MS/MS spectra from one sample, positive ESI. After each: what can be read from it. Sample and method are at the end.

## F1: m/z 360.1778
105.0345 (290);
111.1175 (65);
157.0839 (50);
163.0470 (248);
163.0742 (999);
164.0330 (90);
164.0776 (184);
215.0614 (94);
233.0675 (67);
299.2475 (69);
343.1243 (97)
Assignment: The ion is C20H26NO5+. Class: Benzene and substituted derivatives. Estimated probability 0.92. Retention 56 s.

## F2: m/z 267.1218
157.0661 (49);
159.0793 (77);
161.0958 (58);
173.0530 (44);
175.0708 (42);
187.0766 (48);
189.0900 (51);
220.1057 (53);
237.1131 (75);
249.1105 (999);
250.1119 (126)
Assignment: Ion C14H19O5+, likely [M+H]+ of C14H18O5; structure open. Estimated probability 0.90. Retention 161 s.

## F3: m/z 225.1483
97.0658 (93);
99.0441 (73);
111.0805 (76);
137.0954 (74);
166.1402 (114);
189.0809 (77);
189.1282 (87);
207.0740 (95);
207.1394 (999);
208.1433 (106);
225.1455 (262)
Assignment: Ion C13H21O3+, likely [M+H]+ of C13H20O3; structure open. Estimated probability 0.74. Retention 189 s.

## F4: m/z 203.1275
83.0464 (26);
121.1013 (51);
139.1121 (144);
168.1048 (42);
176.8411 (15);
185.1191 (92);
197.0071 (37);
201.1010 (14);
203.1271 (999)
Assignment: Ion C10H19O4+, likely [M+H]+ of C10H18O4; structure open. Estimated probability 0.95. Retention 211 s.
Candidates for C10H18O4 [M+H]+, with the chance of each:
Sebacic acid, O=C(O)CCCCCCCCC(=O)O (26%)
not listed (74%)

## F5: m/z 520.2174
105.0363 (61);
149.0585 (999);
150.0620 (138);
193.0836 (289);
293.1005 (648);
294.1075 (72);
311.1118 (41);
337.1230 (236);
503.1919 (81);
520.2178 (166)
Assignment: Fragments: 503.1919 C26H31O10+, 311.1118 C15H19O7+, 293.1005 C15H17O6+, 149.0585 C9H9O2+. Ion C26H34NO10+, likely [M+NH4]+ of C26H30O10; structure open. Class: Benzene and substituted derivatives. Estimated probability 0.92. Retention 336 s.
Candidates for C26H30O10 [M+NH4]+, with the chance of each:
O=C(CCC(=O)OCCOCCOC(=O)c1ccccc1)OCCOCCOC(=O)c1ccccc1 (in silico) (23%)
not listed (77%)

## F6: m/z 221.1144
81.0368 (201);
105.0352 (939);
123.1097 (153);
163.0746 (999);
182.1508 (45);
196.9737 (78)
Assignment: The ion is C13H17O3+. Estimated probability 0.99. Retention 371 s.

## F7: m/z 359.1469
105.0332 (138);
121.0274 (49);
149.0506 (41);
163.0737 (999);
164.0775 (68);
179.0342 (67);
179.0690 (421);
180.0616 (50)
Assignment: Fragments: 179.0690 C10H11O3+, 179.0342 C9H7O4+, 163.0737 C10H11O2+, 121.0274 C7H5O2+, 105.0332 C7H5O+. Ion C20H23O6+, likely [M+H]+ of C20H22O6; structure open. Class: Benzene and substituted derivatives. Estimated probability 0.91. Retention 381 s.

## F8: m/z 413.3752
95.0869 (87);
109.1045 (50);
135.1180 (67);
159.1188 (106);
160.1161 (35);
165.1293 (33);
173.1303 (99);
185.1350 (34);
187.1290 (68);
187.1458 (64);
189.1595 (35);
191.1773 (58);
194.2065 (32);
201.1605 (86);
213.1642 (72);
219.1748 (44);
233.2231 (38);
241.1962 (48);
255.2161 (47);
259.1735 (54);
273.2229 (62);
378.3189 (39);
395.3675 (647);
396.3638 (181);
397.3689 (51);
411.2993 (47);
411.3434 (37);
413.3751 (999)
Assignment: Assigned ions: 395.3675 C29H47+, 213.1642 C16H21+, 135.1180 C10H15+, 95.0869 C7H11+. The ion is C29H49O+. Class: Steroids and steroid derivatives. Estimated probability 0.96. Retention 475 s.
Candidates, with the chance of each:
Ikshusterol, CCC(CCC(C)C1CCC2C3C(O)C=C4CC(O)CCC4(C)C3CCC12C)C(C)C as [M+H-H2O]+ (9%)
4,4-dimethyl-8,14-cholestadien-3beta-ol, CC(C)CCCC(C)C1CC=C2C3=C(CCC21C)C1(C)CCC(O)C(C)(C)C1CC3 as [M+H]+ (7%)
CC(C)CCCC(C)C1CCC2C3=CC=C4CCC(O)CCC4(C)C(CCC21C)C3 as [M+H]+ (4%)
not listed (80%)

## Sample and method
Species: Homo sapiens
Acquired on: maXis
Treatment: decomposition of donor body outdoors
Clinical group: deceased
Extract: 80% methanol
Method: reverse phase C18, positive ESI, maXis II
Material: skin swab
Data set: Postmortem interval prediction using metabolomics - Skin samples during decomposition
